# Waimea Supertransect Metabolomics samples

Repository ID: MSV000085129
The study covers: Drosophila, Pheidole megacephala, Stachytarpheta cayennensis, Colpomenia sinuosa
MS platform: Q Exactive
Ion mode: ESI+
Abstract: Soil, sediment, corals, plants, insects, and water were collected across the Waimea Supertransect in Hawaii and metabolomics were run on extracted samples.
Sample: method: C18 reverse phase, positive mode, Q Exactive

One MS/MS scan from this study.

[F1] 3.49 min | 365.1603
173.0959, 25 [C12H13O+]; 213.1271, 23 [C15H17O+]; 241.1220, 34 [C16H17O2+]; 255.1382, 25 [C17H19O2+]; 259.1327, 29 [C16H19O3+]; 273.1133, 27 [C16H17O4+ loss of C3H8O3]; 273.1470, 25; 283.1331, 34 [C18H19O3+ loss of CH6O4]; 287.0931, 23 [C16H15O5+ loss of C3H10O2]; 301.1096, 25 [C17H17O5+ loss of C2H8O2]; 301.1442, 48 [C18H21O4+ loss of CH2O2 + H2O]; 319.1181, 23 [C17H19O6+ loss of C2H6O]; 319.1543, 30 [C18H23O5+ loss of CH2O2]; 329.1384, 35 [C19H21O5+ loss of 2 H2O]; 329.1758, 26; 347.1130, 37; 347.1497, 55 [C19H23O6+ loss of H2O]; 365.1591, 100 [precursor]
-> Ion C19H25O7+, likely [M+H]+ of C19H24O7; structure open.
